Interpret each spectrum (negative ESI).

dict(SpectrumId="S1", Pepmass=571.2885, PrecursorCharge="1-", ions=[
    (571.2893, 1000, "C25H48O12P- (precursor)"),
    (255.2333, 766, "C16H31O2-"),
    (152.9962, 549, "C3H6O5P-"),
    (241.0121, 399, "C6H10O8P-"),
    (315.0497, 160, "C9H16O10P-"),
    (78.9587, 117, "O3P-"),
    (112.9858, 88),
    (391.2269, 50, "C19H36O6P- (loss of C6H12O6)"),
    (68.9948, 38),
    (213.7560, 35),
    (57.0347, 34, "C3H5O-"),
    (59.0141, 34, "C2H3O2-"),
    (256.2379, 33),
    (96.9697, 29),
    (300.9659, 26),
    (213.7795, 26),
    (97.0666, 18),
    (213.2734, 15),
    (120.0325, 14),
    (59.9768, 13),
    (71.9881, 13),
    (240.9881, 10)
])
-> Level 3: LPI 16:0 | C25H49O12P | [M-H]-. The spectrum gives chain length, not branching or attachment site. RT 4.6 min. Collision energy 28.

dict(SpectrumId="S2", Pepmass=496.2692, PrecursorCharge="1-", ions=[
    (152.9961, 1000, "C3H6O5P-"),
    (496.2671, 327, "C22H43NO9P- (precursor)"),
    (409.2370, 304, "C19H38O7P- (loss of C3H5NO2)"),
    (78.9587, 239, "O3P-"),
    (61.9883, 44),
    (216.2460, 38),
    (255.2311, 28),
    (171.0063, 28),
    (112.9860, 24),
    (410.2393, 21),
    (300.9641, 19),
    (59.0141, 17),
    (68.9946, 17),
    (398.3535, 16),
    (113.0613, 16),
    (167.9284, 15)
])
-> Ion formula C22H43NO9P-; adduct and structure open. RT 4.6 min. Collision energy 28.

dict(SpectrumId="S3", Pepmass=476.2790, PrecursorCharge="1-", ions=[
    (279.2334, 1000, "C18H31O2- (loss of C5H12NO5P)"),
    (476.2788, 448, "C23H43NO7P- (precursor)"),
    (196.0381, 99, "C5H11NO5P-"),
    (280.2368, 68),
    (78.9587, 45, "O3P-"),
    (140.0120, 30),
    (214.0489, 21),
    (52.9205, 12)
])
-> LPE 18:2, C23H44NO7P, [M-H]-; lysophosphatidylethanolamine by its class-specific fragments. RT 4.6 min. Collision energy 28.

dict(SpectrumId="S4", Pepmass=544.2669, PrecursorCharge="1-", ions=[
    (279.2334, 1000, "C18H31O2-"),
    (476.2788, 456, "C23H43NO7P- (loss of CHNaO2)"),
    (61.9882, 122),
    (196.0388, 108),
    (112.9857, 73, "C2H2NaO4-"),
    (78.9585, 64, "O3P-"),
    (280.2363, 51),
    (214.8462, 41),
    (68.9948, 34),
    (300.9714, 30),
    (477.2833, 29),
    (140.0119, 24),
    (483.3284, 23),
    (214.8263, 22),
    (100.9344, 22),
    (59.0139, 22),
    (156.9543, 20),
    (108.8927, 20),
    (57.0347, 20),
    (279.2636, 18),
    (231.7511, 18),
    (339.1895, 17)
])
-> Ion formula C24H44NNaO9P-; adduct and structure open. Likely class: Glycerophospholipids. Another ion of the same compound would help confirm this. RT 4.6 min. Collision energy 28.

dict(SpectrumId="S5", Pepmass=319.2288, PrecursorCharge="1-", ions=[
    (115.0404, 1000, "C5H7O3-"),
    (319.2288, 754, "C20H31O3- (precursor)"),
    (301.2184, 674, "C20H29O2- (loss of H2O)"),
    (59.0141, 400, "C2H3O2-"),
    (257.2277, 373, "C19H29- (loss of CH2O3)"),
    (203.1805, 215, "C15H23- (loss of C5H8O3)"),
    (57.0349, 84, "C3H5O-"),
    (71.0131, 47, "C3H3O2-"),
    (300.9601, 38),
    (129.0559, 36, "C6H9O3- (loss of C14H22)"),
    (273.1359, 32),
    (302.2227, 27),
    (258.2313, 27),
    (111.0460, 18),
    (229.1947, 17),
    (177.1654, 17, "C13H21- (loss of C7H10O3)"),
    (198.2553, 16),
    (240.2642, 16),
    (160.0803, 16),
    (264.8301, 14)
])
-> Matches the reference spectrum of FA 20:4;O: C20H32O3, ion [M-H]-. RT 4.6 min. Collision energy 28.

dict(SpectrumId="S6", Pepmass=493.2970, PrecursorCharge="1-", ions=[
    (493.2952, 1000, "C31H41O5- (precursor)"),
    (341.1769, 187, "C21H25O4- (loss of C10H16O)"),
    (273.1127, 101, "C16H17O4-"),
    (57.0347, 80, "C3H5O-"),
    (342.1841, 64, "C21H26O4-•"),
    (208.0738, 50, "C11H12O4-•"),
    (112.9856, 44),
    (207.0667, 40, "C11H11O4-"),
    (300.9594, 37),
    (168.8861, 31),
    (370.3566, 26)
])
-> Formula only (level 4): C31H42O5, [M-H]-. RT 4.7 min. Collision energy 28.

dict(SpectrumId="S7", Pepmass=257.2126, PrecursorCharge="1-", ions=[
    (257.2122, 1000, "C15H29O3- (precursor)"),
    (211.2068, 344, "C14H27O- (loss of CH2O2)"),
    (87.0088, 106, "C3H3O3- (loss of C12H26)"),
    (59.0141, 76, "C2H3O2- (loss of C13H26O)"),
    (57.0348, 73, "C3H5O-"),
    (153.0922, 69),
    (239.0913, 46),
    (197.0818, 41),
    (195.1744, 41),
    (73.0289, 37, "C3H5O2- (loss of C12H24O)"),
    (213.1131, 36),
    (137.0609, 34),
    (83.0498, 34, "C5H7O- (loss of C10H22O2)"),
    (216.9512, 34),
    (99.0453, 33, "C5H7O2- (loss of C10H22O)"),
    (97.0660, 32, "C6H9O- (loss of C9H20O2)"),
    (228.9600, 31),
    (239.1653, 30),
    (195.1032, 30),
    (156.8346, 26),
    (115.0397, 25, "C5H7O3- (loss of C10H22)"),
    (139.0765, 25, "C8H11O2- (loss of C7H18O)"),
    (210.9477, 24),
    (127.0762, 22, "C7H11O2- (loss of C8H18O)"),
    (121.0662, 22, "C8H9O- (loss of C7H20O2)"),
    (211.2606, 20),
    (155.0714, 19),
    (85.0663, 18, "C5H9O- (loss of C10H20O2)"),
    (51.0519, 16)
])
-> Ion formula C15H29O3-; adduct and structure open. RT 4.8 min. Collision energy 28.

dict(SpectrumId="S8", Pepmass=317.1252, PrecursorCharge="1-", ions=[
    (271.1191, 1000, "C13H19O6- (loss of CH2O2)"),
    (59.0141, 975, "C2H3O2-"),
    (112.9860, 740),
    (99.0455, 675, "C5H7O2-"),
    (87.0089, 555, "C3H3O3-"),
    (57.0348, 473, "C3H5O-"),
    (143.0719, 438, "C7H11O3- (loss of C7H10O5)"),
    (317.1244, 430, "C14H21O8- (precursor)"),
    (215.8672, 361),
    (97.0662, 251, "C6H9O-"),
    (109.0663, 245, "C7H9O-"),
    (180.9744, 243),
    (300.9633, 237),
    (94.1250, 221),
    (113.0615, 216, "C6H9O2-"),
    (69.0340, 194, "C4H5O-"),
    (245.8092, 192),
    (173.0472, 184)
])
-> Ion formula C14H21O8-; adduct and structure open. RT 4.8 min. Collision energy 28.

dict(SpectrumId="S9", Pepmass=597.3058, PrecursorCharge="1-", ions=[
    (597.3055, 1000, "C27H50O12P- (precursor)"),
    (281.2488, 822, "C18H33O2-"),
    (152.9962, 403, "C3H6O5P-"),
    (241.0117, 330, "C6H10O8P-"),
    (112.9859, 196),
    (315.0497, 163, "C9H16O10P-"),
    (78.9587, 111, "O3P-"),
    (68.9949, 79),
    (214.9612, 51),
    (282.2531, 48),
    (87.0087, 40, "C3H3O3-"),
    (61.9881, 36),
    (59.0141, 35, "C2H3O2-"),
    (158.9761, 31),
    (96.9700, 30),
    (417.2400, 26),
    (300.9677, 23),
    (214.9396, 21),
    (100.9342, 19),
    (223.0023, 18),
    (57.0346, 18),
    (125.9265, 18),
    (477.8461, 17),
    (82.9860, 17),
    (113.0614, 17),
    (160.9536, 17),
    (83.9553, 15),
    (70.0364, 15)
])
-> Lipid: LPI 18:1 (C27H51O12P, [M-H]-). The chain is known only by its carbons and double bonds. RT 4.8 min. Collision energy 28.

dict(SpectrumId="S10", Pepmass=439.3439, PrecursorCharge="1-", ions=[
    (439.3459, 1000, "C26H47O5- (precursor)"),
    (59.0141, 542, "C2H3O2-"),
    (377.3438, 122, "C25H45O2- (loss of CH2O3)"),
    (207.1038, 83, "C12H15O3-"),
    (61.9883, 74),
    (379.3259, 73),
    (112.9859, 69),
    (87.0090, 53, "C3H3O3-"),
    (143.9048, 38),
    (388.0273, 38),
    (112.8472, 34)
])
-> Ion formula C26H47O5-; adduct and structure open. RT 4.8 min. Collision energy 28.

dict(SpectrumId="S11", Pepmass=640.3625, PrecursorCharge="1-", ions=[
    (580.3416, 1000, "C31H51NO7P- (loss of C2H4O2)"),
    (355.2654, 789, "C24H35O2-"),
    (112.9862, 214),
    (61.9881, 157),
    (311.2753, 127, "C23H35-"),
    (581.3419, 102),
    (356.2693, 100),
    (213.1774, 93),
    (640.3593, 85, "C33H55NO9P- (precursor)"),
    (242.0802, 81, "C7H17NO6P-"),
    (68.9949, 79),
    (158.9757, 50),
    (300.9545, 48),
    (100.9337, 47),
    (59.0139, 39),
    (152.9957, 36),
    (580.4485, 35),
    (257.2272, 31),
    (115.9209, 30),
    (255.2336, 29),
    (113.0611, 28),
    (580.4284, 19)
])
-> Level 3: LPC 24:6 | C32H54NO7P | [M+HCOO]-. The chain is known only by its carbons and double bonds. RT 4.8 min. Collision energy 28.

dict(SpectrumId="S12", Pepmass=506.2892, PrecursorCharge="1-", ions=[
    (152.9961, 1000, "C3H6O5P-"),
    (506.2892, 855, "C24H45NO8P- (precursor)"),
    (255.2334, 645, "C16H31O2-"),
    (250.0491, 109, "C8H13NO6P-"),
    (78.9587, 100, "O3P-"),
    (61.9881, 70),
    (214.9055, 49),
    (300.9720, 35),
    (112.9861, 30),
    (256.2358, 27),
    (87.0082, 19),
    (420.0705, 19),
    (272.0402, 18),
    (123.8963, 18),
    (99.0592, 18),
    (273.0160, 18),
    (252.1142, 17),
    (61.9639, 17)
])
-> Ion C24H45NO8P-, likely [M-H]- of C24H46NO8P; structure open. RT 4.9 min. Collision energy 28.
Possible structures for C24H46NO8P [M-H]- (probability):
7% CCCCCCCCCCCCCCCC(=O)OCC(COP(=O)(O)O)OC(=O)C1CCCN1 (in silico)
5% CCCCCCCCCCCCCCCC(=O)OCC(O)COP(=O)(O)OCCN=CCC=O (in silico)
4% C=CC(=O)NCCOP(=O)(O)OCC(O)COC(=O)CCCCCCCCCCCCCCC (in silico)
84% not listed

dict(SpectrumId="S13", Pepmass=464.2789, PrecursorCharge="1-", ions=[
    (267.2332, 1000, "C17H31O2- (loss of C5H12NO5P)"),
    (464.2787, 412, "C22H43NO7P- (precursor)"),
    (196.0385, 86, "C5H11NO5P-"),
    (268.2368, 61),
    (78.9588, 44, "O3P-"),
    (61.9882, 31),
    (214.0489, 23),
    (140.0119, 20),
    (215.8786, 18),
    (152.9958, 10)
])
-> lysophosphatidylethanolamine; LPE 17:1; C22H44NO7P; [M-H]-. Double-bond position and branching are not determined. RT 4.9 min. Collision energy 28.

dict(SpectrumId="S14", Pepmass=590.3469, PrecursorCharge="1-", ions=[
    (305.2496, 1000, "C20H33O2-"),
    (530.3261, 693, "C27H49NO7P- (loss of C2H4O2)"),
    (224.0698, 109, "C7H15NO5P-"),
    (590.3474, 69, "C29H53NO9P- (precursor)"),
    (531.3317, 69),
    (306.2532, 67),
    (78.9588, 39),
    (242.0806, 33),
    (168.0430, 26),
    (152.9962, 23),
    (58.9259, 19),
    (213.2130, 16),
    (255.2335, 15)
])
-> Fragments are those of a lysophosphatidylcholine. Mass fits LPC 20:3, C28H52NO7P, as [M+HCOO]-. Double-bond position and branching are not determined. RT 4.9 min. Collision energy 28.

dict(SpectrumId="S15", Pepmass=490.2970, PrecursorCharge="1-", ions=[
    (490.2966, 1000, "C31H40NO4- (precursor)"),
    (180.0669, 985, "C9H10NO3-"),
    (300.9709, 113),
    (119.0502, 74, "C8H7O-"),
    (163.0406, 70, "C9H7O3-"),
    (61.9882, 65),
    (74.0239, 65, "C2H4NO2-"),
    (112.9860, 55),
    (143.0724, 44, "C7H11O3-"),
    (58.0301, 39),
    (87.0089, 37),
    (93.0349, 37),
    (332.2688, 34),
    (394.6913, 34),
    (250.2213, 33),
    (57.0350, 32)
])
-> Ion C31H40NO4-, likely [M-H]- of C31H41NO4; structure open. RT 4.9 min. Collision energy 28.

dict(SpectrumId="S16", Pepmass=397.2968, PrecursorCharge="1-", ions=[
    (337.2758, 1000, "C21H37O3- (loss of C2H4O2)"),
    (353.3074, 297, "C22H41O3- (loss of CO2)"),
    (59.0142, 213, "C2H3O2-"),
    (339.2906, 207, "C21H39O3- (loss of C2H2O2)"),
    (351.3279, 152),
    (73.0291, 145, "C3H5O2-"),
    (355.2865, 133, "C21H39O4- (loss of C2H2O)"),
    (293.2857, 120, "C20H37O- (loss of C3H4O4)"),
    (379.3255, 96),
    (57.0348, 82, "C3H5O-"),
    (116.9288, 76),
    (300.9702, 67),
    (112.9855, 63),
    (83.9595, 60),
    (395.0780, 52),
    (96.8885, 50),
    (265.2522, 46)
])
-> Ion formula C23H41O5-; adduct and structure open. RT 4.9 min. Collision energy 28.

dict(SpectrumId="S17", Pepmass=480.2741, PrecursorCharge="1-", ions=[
    (255.2332, 1000, "C16H31O2-"),
    (256.2361, 57),
    (242.0799, 22),
    (78.9587, 16),
    (152.9963, 11)
])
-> Ion C22H43NO8P-, likely [M-H]- of C22H44NO8P; structure open. RT 5.0 min. Collision energy 28.
Possible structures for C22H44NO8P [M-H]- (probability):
10% CCCCCCCCCCCCCCCC(=O)OCC(O)COP(=O)(O)OCCNC=O (in silico)
7% CCCCCCCCCCCCCCCC(=O)OCC(COP(=O)(O)OCCN)OC=O (in silico)
83% not listed

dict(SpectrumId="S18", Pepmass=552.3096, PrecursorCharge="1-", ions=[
    (355.2651, 1000, "C24H35O2- (loss of C5H12NO5P)"),
    (552.3111, 912, "C29H47NO7P- (precursor)"),
    (267.2329, 666, "C17H31O2-"),
    (492.3092, 485),
    (281.2508, 253),
    (311.2726, 121),
    (61.9881, 116),
    (59.0140, 102, "C2H3O2-"),
    (356.2705, 99),
    (214.0499, 89, "C5H13NO6P-"),
    (112.9859, 89),
    (78.9587, 85, "O3P-"),
    (355.2200, 79),
    (300.9768, 65),
    (263.2983, 56),
    (288.0865, 55),
    (224.0695, 54, "C7H15NO5P-"),
    (53.0033, 50, "C3HO-"),
    (57.0348, 49, "C3H5O-"),
    (268.2360, 49),
    (143.0346, 49, "C6H7O4-"),
    (511.6027, 46),
    (196.8387, 44),
    (196.0366, 41)
])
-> Fragments are those of a lysophosphatidylethanolamine. Mass fits LPE 24:6, C29H48NO7P, as [M-H]-. RT 5.0 min. Collision energy 28.

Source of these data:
Sample origin: Mus musculus
Acquired on: Thermo Q Exactive HF hybrid Orbitrap
Study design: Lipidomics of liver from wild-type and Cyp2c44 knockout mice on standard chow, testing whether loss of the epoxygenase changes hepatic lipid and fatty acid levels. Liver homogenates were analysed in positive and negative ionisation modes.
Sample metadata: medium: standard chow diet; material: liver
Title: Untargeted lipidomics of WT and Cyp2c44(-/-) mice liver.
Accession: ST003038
